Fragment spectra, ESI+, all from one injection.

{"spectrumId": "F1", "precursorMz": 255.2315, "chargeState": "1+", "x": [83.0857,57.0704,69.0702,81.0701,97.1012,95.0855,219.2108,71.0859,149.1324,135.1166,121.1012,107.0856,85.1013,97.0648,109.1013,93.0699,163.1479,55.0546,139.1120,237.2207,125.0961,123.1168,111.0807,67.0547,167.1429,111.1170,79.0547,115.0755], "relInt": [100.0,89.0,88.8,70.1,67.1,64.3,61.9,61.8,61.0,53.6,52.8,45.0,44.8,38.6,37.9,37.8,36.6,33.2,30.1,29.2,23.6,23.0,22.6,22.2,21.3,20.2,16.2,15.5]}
Composition C16H31O2+; not identified further. RT = 463 s.
Peak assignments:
- 55.0546 C4H7+
- 57.0704 C4H9+
- 67.0547 C5H7+
- 69.0702 C5H9+
- 71.0859 C5H11+
- 79.0547 C6H7+
- 81.0701 C6H9+
- 83.0857 C6H11+
- 85.1013 C6H13+
- 93.0699 C7H9+
- 95.0855 C7H11+
- 97.0648 C6H9O+
- 97.1012 C7H13+
- 107.0856 C8H11+
- 109.1013 C8H13+
- 111.0807 C7H11O+
- 111.1170 C8H15+
- 115.0755 C6H11O2+
- 121.1012 C9H13+
- 123.1168 C9H15+
- 125.0961 C8H13O+
- 135.1166 C10H15+
- 139.1120 C9H15O+
- 167.1429 C11H19O+
- 219.2108 C16H27+
- 237.2207 C16H29O+

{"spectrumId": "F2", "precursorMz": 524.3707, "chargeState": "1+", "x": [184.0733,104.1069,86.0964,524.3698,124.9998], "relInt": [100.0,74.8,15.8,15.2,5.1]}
Fragments are those of a lysophosphatidylcholine. Mass fits LPC 18:0, C26H54NO7P, as [M+H]+. RT = 464 s.
Peak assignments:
- 86.0964 C5H12N+
- 104.1069 C5H14NO+
- 124.9998 C2H6O4P+
- 184.0733 C5H15NO4P+
- 524.3698 precursor

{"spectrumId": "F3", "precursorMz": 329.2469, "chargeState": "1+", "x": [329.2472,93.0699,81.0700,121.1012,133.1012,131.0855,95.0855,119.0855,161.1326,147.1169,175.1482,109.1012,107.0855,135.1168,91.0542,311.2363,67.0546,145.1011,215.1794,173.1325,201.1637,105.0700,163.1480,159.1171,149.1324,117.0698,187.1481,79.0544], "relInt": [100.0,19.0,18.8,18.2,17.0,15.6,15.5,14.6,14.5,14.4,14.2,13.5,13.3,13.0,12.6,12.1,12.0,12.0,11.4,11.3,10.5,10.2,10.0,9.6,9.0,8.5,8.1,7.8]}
Composition C22H33O2+; not identified further. RT = 466 s.
Peak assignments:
- 67.0546 C5H7+
- 79.0544 C6H7+
- 81.0700 C6H9+
- 91.0542 C7H7+
- 93.0699 C7H9+
- 95.0855 C7H11+
- 105.0700 C8H9+
- 107.0855 C8H11+
- 109.1012 C8H13+
- 117.0698 C9H9+
- 119.0855 C9H11+
- 121.1012 C9H13+
- 131.0855 C10H11+
- 133.1012 C10H13+
- 135.1168 C10H15+
- 145.1011 C11H13+
- 147.1169 C11H15+
- 149.1324 C11H17+
- 159.1171 C12H15+
- 161.1326 C12H17+
- 163.1480 C12H19+
- 173.1325 C13H17+
- 175.1482 C13H19+
- 187.1481 C14H19+
- 201.1637 C15H21+
- 215.1794 C16H23+
- 311.2363 C22H31O+
- 329.2472 precursor

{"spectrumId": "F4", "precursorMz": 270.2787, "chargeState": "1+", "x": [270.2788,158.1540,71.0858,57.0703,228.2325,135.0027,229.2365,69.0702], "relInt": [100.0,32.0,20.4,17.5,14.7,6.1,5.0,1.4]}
C17H36NO+; most likely C17H35NO as [M+H]+. No structure assigned. RT = 472 s.
Peak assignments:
- 57.0703 C4H9+
- 69.0702 C5H9+
- 71.0858 C5H11+
- 158.1540 C9H20NO+
- 228.2325 C14H30NO+
- 270.2788 precursor

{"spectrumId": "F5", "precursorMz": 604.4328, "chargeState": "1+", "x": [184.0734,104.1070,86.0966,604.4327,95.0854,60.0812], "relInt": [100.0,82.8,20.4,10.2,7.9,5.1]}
LPC 24:2, C32H62NO7P, [M+H]+; lysophosphatidylcholine by its class-specific fragments. Double-bond position and branching are not determined. RT = 473 s.
Peak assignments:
- 60.0812 C3H10N+
- 86.0966 C5H12N+
- 95.0854 C7H11+
- 104.1070 C5H14NO+
- 184.0734 C5H15NO4P+
- 604.4327 precursor

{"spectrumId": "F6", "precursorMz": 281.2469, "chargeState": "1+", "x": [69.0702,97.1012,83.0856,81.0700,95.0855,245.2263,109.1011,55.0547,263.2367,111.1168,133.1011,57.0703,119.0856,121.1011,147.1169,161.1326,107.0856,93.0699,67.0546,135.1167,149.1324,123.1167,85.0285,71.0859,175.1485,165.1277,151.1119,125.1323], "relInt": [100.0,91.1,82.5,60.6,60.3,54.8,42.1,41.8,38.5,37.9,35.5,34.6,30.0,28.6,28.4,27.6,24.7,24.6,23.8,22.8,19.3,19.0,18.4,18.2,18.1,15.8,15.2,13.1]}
Composition C18H33O2+; not identified further. RT = 473 s.
Peak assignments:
- 55.0547 C4H7+
- 57.0703 C4H9+
- 67.0546 C5H7+
- 69.0702 C5H9+
- 71.0859 C5H11+
- 81.0700 C6H9+
- 83.0856 C6H11+
- 85.0285 C4H5O2+
- 93.0699 C7H9+
- 95.0855 C7H11+
- 97.1012 C7H13+
- 107.0856 C8H11+
- 109.1011 C8H13+
- 111.1168 C8H15+
- 119.0856 C9H11+
- 121.1011 C9H13+
- 123.1167 C9H15+
- 125.1323 C9H17+
- 133.1011 C10H13+
- 135.1167 C10H15+
- 147.1169 C11H15+
- 149.1324 C11H17+
- 151.1119 C10H15O+
- 165.1277 C11H17O+
- 245.2263 C18H29+
- 263.2367 C18H31O+

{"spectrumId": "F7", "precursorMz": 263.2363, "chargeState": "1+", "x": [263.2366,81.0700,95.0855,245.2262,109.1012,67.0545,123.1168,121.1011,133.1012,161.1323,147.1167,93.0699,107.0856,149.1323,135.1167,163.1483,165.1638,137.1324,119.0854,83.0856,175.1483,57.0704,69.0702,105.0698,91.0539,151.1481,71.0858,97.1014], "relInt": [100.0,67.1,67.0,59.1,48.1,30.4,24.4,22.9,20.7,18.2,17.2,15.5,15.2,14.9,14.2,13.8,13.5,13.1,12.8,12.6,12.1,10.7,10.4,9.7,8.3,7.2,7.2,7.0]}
Composition C18H31O+; not identified further. Class: Fatty Acyls. RT = 474 s.
Peak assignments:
- 57.0704 C4H9+
- 67.0545 C5H7+
- 69.0702 C5H9+
- 71.0858 C5H11+
- 81.0700 C6H9+
- 83.0856 C6H11+
- 91.0539 C7H7+
- 93.0699 C7H9+
- 95.0855 C7H11+
- 97.1014 C7H13+
- 105.0698 C8H9+
- 107.0856 C8H11+
- 109.1012 C8H13+
- 119.0854 C9H11+
- 121.1011 C9H13+
- 123.1168 C9H15+
- 133.1012 C10H13+
- 135.1167 C10H15+
- 137.1324 C10H17+
- 147.1167 C11H15+
- 149.1323 C11H17+
- 151.1481 C11H19+
- 161.1323 C12H17+
- 163.1483 C12H19+
- 165.1638 C12H21+
- 175.1483 C13H19+
- 245.2262 C18H29+
- 263.2366 precursor

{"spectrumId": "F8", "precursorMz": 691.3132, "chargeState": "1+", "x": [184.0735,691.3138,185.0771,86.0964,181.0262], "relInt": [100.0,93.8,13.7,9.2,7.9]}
Not annotated. RT = 482 s

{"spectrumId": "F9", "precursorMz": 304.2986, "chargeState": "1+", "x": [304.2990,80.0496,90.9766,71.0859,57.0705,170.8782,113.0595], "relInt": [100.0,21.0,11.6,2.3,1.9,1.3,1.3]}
[M]+ of C21H38N: Cetylpyridinium, CCCCCCCCCCCCCCCC[n+]1ccccc1, or an isomer much like it. RT = 483 s.
Chance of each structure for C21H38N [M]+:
- Cetylpyridinium, CCCCCCCCCCCCCCCC[n+]1ccccc1: 94%
- other: 6%
Peak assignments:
- 57.0705 C4H9+
- 71.0859 C5H11+
- 80.0496 C5H6N+
- 304.2990 precursor

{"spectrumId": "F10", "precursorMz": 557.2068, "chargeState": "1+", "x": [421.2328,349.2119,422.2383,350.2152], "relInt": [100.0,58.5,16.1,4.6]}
No confident match or formula. RT = 485 s

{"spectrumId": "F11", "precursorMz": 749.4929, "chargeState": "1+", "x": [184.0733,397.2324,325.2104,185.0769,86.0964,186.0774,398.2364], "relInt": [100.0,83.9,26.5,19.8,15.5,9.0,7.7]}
Unassigned. RT = 490 s

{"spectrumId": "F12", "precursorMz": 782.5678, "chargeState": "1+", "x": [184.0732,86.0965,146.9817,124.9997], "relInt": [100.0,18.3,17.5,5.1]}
Composition C42H82NNaO8P+; not identified further. RT = 490 s.
Peak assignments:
- 86.0965 C5H12N+
- 146.9817 C2H5NaO4P+

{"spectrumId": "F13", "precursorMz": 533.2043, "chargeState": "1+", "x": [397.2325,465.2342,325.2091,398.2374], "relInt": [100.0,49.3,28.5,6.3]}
Unknown. RT = 491 s

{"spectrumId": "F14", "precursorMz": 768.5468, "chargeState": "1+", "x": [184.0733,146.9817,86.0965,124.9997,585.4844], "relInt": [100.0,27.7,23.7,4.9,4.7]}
No annotation. RT = 495 s

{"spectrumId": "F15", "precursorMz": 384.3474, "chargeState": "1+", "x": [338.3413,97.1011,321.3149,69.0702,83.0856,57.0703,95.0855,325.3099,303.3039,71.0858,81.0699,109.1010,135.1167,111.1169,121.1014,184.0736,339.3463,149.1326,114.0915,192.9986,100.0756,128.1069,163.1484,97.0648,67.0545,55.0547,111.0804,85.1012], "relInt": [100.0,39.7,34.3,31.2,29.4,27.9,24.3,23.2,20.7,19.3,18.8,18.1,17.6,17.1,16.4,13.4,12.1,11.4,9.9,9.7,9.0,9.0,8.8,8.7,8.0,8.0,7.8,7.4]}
C23H46NO3+; most likely C23H45NO3 as [M+H]+. No structure assigned. RT = 501 s.
Peak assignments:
- 55.0547 C4H7+
- 57.0703 C4H9+
- 67.0545 C5H7+
- 69.0702 C5H9+
- 71.0858 C5H11+
- 81.0699 C6H9+
- 83.0856 C6H11+
- 85.1012 C6H13+
- 95.0855 C7H11+
- 97.0648 C6H9O+
- 97.1011 C7H13+
- 100.0756 C5H10NO+
- 109.1010 C8H13+
- 111.0804 C7H11O+
- 111.1169 C8H15+
- 114.0915 C6H12NO+
- 121.1014 C9H13+
- 128.1069 C7H14NO+
- 135.1167 C10H15+
- 149.1326 C11H17+
- 163.1484 C12H19+
- 303.3039 C22H39+
- 321.3149 C22H41O+
- 325.3099 C21H41O2+
- 338.3413 C22H44NO+

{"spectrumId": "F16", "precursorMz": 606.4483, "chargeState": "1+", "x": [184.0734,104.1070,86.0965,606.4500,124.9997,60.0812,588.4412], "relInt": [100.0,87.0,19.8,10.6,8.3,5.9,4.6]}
Lipid: LPC 24:1 (C32H64NO7P, [M+H]+). Double-bond position and branching are not determined. RT = 504 s.
Peak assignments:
- 60.0812 C3H10N+
- 86.0965 C5H12N+
- 104.1070 C5H14NO+
- 124.9997 C2H6O4P+
- 184.0734 C5H15NO4P+
- 606.4500 precursor

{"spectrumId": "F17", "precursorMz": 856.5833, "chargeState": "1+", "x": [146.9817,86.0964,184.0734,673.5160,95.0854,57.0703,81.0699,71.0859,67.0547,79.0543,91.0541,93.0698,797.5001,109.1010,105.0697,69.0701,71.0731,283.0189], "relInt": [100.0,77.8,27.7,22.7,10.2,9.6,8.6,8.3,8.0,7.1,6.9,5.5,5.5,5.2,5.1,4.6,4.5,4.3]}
C48H84NNaO8P+; most likely C48H84NO8P as [M+Na]+. No structure assigned. Class: Glycerophospholipids. RT = 505 s.
Peak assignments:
- 57.0703 C4H9+
- 67.0547 C5H7+
- 69.0701 C5H9+
- 71.0859 C5H11+
- 79.0543 C6H7+
- 81.0699 C6H9+
- 86.0964 C5H12N+
- 91.0541 C7H7+
- 93.0698 C7H9+
- 95.0854 C7H11+
- 105.0697 C8H9+
- 109.1010 C8H13+
- 146.9817 C2H5NaO4P+

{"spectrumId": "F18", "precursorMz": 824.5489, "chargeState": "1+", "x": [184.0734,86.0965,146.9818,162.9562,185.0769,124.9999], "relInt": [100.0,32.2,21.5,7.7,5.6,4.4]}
Unknown. RT = 511 s

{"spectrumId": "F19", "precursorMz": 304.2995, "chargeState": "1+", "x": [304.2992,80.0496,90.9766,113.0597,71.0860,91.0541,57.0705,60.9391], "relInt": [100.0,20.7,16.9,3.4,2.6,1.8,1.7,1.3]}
[M]+ of C21H38N: Cetylpyridinium, CCCCCCCCCCCCCCCC[n+]1ccccc1, or an isomer much like it. RT = 515 s.
Chance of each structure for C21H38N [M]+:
- Cetylpyridinium, CCCCCCCCCCCCCCCC[n+]1ccccc1: 93%
- other: 7%
Peak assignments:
- 57.0705 C4H9+
- 71.0860 C5H11+
- 80.0496 C5H6N+
- 91.0541 C7H7+
- 304.2992 precursor

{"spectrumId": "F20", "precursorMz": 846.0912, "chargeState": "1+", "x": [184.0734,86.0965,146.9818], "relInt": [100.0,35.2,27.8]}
No confident match or formula. RT = 516 s
